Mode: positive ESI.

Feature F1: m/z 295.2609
> 95.0850,0.194 C7H11+
> 97.1006,0.152 C7H13+
> 109.1005,0.198 C8H13+
> 123.1161,0.159 C9H15+
> 133.1003,0.143 C10H13+
> 135.1158,0.166 C10H15+
> 147.1158,0.154 C11H15+
> 149.1314,0.158 C11H17+
> 161.1313,0.176 C12H17+
> 163.1469,0.159 C12H19+
> 175.1467,0.152
> 221.2248,0.314 C16H29+ (C3H6O2 lost)
> 245.2247,1.000 C18H29+ (CH6O2 lost)
> 263.2350,0.829 C18H31O+ (CH4O lost)
Annotation?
Ion formula C19H35O2+; adduct and structure open. Class: Fatty Acyls. Confidence 1.00. Observed at 32.6 min.

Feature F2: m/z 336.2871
> 95.0850,1.000 C7H11+
> 97.1006,0.584 C7H13+
> 109.1005,0.828 C8H13+
> 111.1162,0.401 C8H15+
> 114.0907,0.323
> 121.1005,0.410 C9H13+
> 123.1161,0.500 C9H15+
> 128.1062,0.255
> 135.1158,0.463 C10H15+
> 137.1315,0.260 C10H17+
> 147.1159,0.258 C11H15+
> 149.1314,0.331 C11H17+
> 301.2866,0.716
> 319.2975,0.958
Best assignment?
Ion formula C21H38NO2+; adduct and structure open. Confidence 0.93. Observed at 31.1 min.

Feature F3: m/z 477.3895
> 95.0849,0.088 C7H11+
> 97.1006,0.066 C7H13+
> 109.0640,0.073 C7H9O+
> 109.1004,0.077 C8H13+
> 111.1161,0.069 C8H15+
> 123.0796,0.101 C8H11O+
> 125.0588,0.137 C7H9O2+
> 127.0743,0.446 C7H11O2+
> 139.0742,1.000 C8H11O2+
> 177.0893,0.154 C11H13O2+
> 319.2964,0.091 C22H39O+
> 347.3280,0.163 C24H43O+
> 417.3695,0.283 C28H49O2+ (C2H4O2 lost)
> 445.3643,0.075 C29H49O3+ (CH4O lost)
Which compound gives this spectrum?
Ion formula C30H53O4+; adduct and structure open. Confidence 0.99. Observed at 30.7 min.

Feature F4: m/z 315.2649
> 95.0850,0.030 C7H11+
> 105.0693,0.025 C8H9+
> 133.1006,0.023 C10H13+
> 171.1156,0.053 C13H15+
> 185.1310,0.037 C14H17+
> 189.1627,0.020 C14H21+
> 201.1623,0.020 C15H21+
> 203.1780,0.045 C15H23+
> 213.1619,0.036 C16H21+
> 215.1780,0.026 C16H23+
> 217.1935,0.063 C16H25+ (C6H10O lost)
> 231.2094,0.021 C17H27+ (C5H8O lost)
> 297.2558,0.172 C22H33+ (H2O lost)
> 315.2654,1.000 C22H35O+ (precursor)
Identity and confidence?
Ion formula C22H35O+; adduct and structure open. Confidence 1.00. Observed at 24.4 min.

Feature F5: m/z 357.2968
> 95.0849,0.373 C7H11+
> 97.0642,0.151 C6H9O+
> 97.1006,0.227 C7H13+
> 107.0849,0.214 C8H11+
> 109.1005,0.338 C8H13+
> 121.1003,0.724 C9H13+
> 123.1161,0.155 C9H15+
> 135.1158,0.623 C10H15+
> 149.1314,0.397 C11H17+
> 163.1469,0.214 C12H19+
> 247.2402,1.000 C18H31+
> 265.2506,0.737 C18H33O+ (C3H8O3 lost)
> 339.2869,0.569 C21H39O3+ (H2O lost)
> 357.2966,0.180 C21H41O4+ (precursor)
Best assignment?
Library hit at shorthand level: MG 18:1 | C21H40O4 | [M+H]+. Double-bond position and branching are not determined. (monoacylglycerol). Observed at 25.3 min.

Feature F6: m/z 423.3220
> 95.0850,0.054 C7H11+
> 109.1005,0.074 C8H13+
> 123.1161,0.058 C9H15+
> 135.1159,0.042 C10H15+
> 149.1314,0.077 C11H17+
> 163.1470,0.045 C12H19+
> 165.0897,1.000 C10H13O2+
> 179.1054,0.054 C11H15O2+
> 191.1053,0.048 C12H15O2+
> 203.1777,0.091 C15H23+
> 205.1206,0.110 C13H17O2+
> 217.1206,0.044 C14H17O2+
> 231.1363,0.047 C15H19O2+
> 423.3233,0.792 C29H43O2+ (precursor)
Which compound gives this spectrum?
Ion formula C29H43O2+; adduct and structure open. Class: Prenol lipids. Confidence 1.00. Observed at 31.3 min.
Candidates, with the chance of each: Vatiquinone, CC(C)=CCCC(C)=CCCC(C)=CCCC(C)(O)CCC1=C(C)C(=O)C(C)=C(C)C1=O as [M+H-H2O]+ (0.30) | CC(C)=CCCC(C)=CC=CC(C)=CCCC1(C)CCc2c(C)c(O)c(C)c(C)c2O1 as [M+H]+ (0.10) | other (0.60)

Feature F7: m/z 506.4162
> 151.0741,0.753 C9H11O2+
> 163.0142,0.072
> 165.0896,1.000 C10H13O2+
> 175.0738,0.091 C11H11O2+
> 177.0896,0.140 C11H13O2+
> 189.0893,0.066 C12H13O2+
> 191.1048,0.080 C12H15O2+
> 203.1048,0.296 C13H15O2+
> 205.1205,0.089 C13H17O2+
> 210.1106,0.071 C11H16NO3+
> 217.1203,0.062 C14H17O2+
> 222.1102,0.097 C12H16NO3+
> 427.3539,0.073 C29H47O2+ (C2H9NO2 lost)
> 488.4059,0.572 C31H54NO3+ (H2O lost)
What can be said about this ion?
Best ion formula, uncertain: C31H56NO4+. Confidence 0.59. Observed at 31.8 min.

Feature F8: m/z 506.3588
> 124.9993,0.028 C2H6O4P+
> 163.0146,0.047 C5H8O4P+
> 181.0250,0.019 C5H10O5P+
> 184.0723,0.014 C5H15NO4P+
> 311.2926,0.006
> 447.2848,0.161 C23H44O6P+ (C3H9N lost)
> 448.2886,0.021
> 463.2676,0.007
> 506.3579,1.000 C26H53NO6P+ (precursor)
Which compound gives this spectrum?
Ion formula C26H53NO6P+; adduct and structure open. Class: Glycerophospholipids. Confidence 0.99. Observed at 24.2 min.

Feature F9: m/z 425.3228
> 179.1414,0.028
> 277.2139,0.033
> 323.2404,0.031
> 333.2762,1.000 C22H37O2+ (C3H8O3 lost)
> 351.2867,0.323 C22H39O3+ (C3H6O2 lost)
> 365.2621,0.049
> 407.3129,0.055 C25H43O4+ (H2O lost)
> 425.3228,0.606 C25H45O5+ (precursor)
What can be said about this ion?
Ion C25H45O5+, likely [M+H]+ of C25H44O5; structure open. Class: Fatty Acyls. Confidence 0.97. Observed at 25.4 min.
Candidates for C25H44O5 [M+H]+, with the chance of each: CCCCCc1oc(CCCCCCCCCCC(=O)OCC(O)CO)c(C)c1C (in silico) (0.16) | CCCCCc1oc(CCCCCCCCCCC(=O)OC(CO)CO)c(C)c1C (in silico) (0.05) | other (0.79)

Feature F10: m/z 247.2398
> 93.0693,0.206 C7H9+
> 95.0850,0.212 C7H11+
> 107.0849,0.314 C8H11+
> 109.1005,0.154 C8H13+
> 121.1004,0.927 C9H13+
> 123.1160,0.068 C9H15+
> 135.1159,0.734 C10H15+
> 149.1313,0.374 C11H17+ (C7H14 lost)
> 163.1470,0.181 C12H19+ (C6H12 lost)
> 177.1625,0.114 C13H21+ (C5H10 lost)
> 187.1216,0.093
> 190.1574,0.078
> 191.1780,0.095 C14H23+ (C4H8 lost)
> 247.2402,1.000 C18H31+ (precursor)
Annotation?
Ion formula C18H31+; adduct and structure open. Confidence 1.00. Observed at 25.3 min.

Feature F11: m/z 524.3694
> 104.1064,0.529 C5H14NO+
> 184.0719,1.000 C5H15NO4P+
> 258.1081,0.025
> 341.3026,0.031
> 506.3568,0.112 C26H53NO6P+ (H2O lost)
> 524.3672,0.196 C26H55NO7P+ (precursor)
Best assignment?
Ion formula C26H55NO7P+; adduct and structure open. Class: Glycerophospholipids. Confidence 1.00. Observed at 26.1 min.

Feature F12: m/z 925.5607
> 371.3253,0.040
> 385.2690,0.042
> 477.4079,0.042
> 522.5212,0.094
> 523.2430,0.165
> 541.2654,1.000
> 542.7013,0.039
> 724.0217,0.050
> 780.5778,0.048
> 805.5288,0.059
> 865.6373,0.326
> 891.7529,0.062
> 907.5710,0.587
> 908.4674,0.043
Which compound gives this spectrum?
Not annotated. Observed at 33.6 min.

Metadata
Sample origin: Mus musculus
Study design: Lipidomics of mouse lungs during normal postnatal development, comparing post-natal day 7, day 14 and adult animals. Lipid fractions from a modified Folch extraction were analysed by LC-MS/MS.
Sample metadata: material: lung; strain: C57BL/6J; method: LC-MS/MS lipidomics, HSS T3 column, Velos Orbitrap, positive mode
Data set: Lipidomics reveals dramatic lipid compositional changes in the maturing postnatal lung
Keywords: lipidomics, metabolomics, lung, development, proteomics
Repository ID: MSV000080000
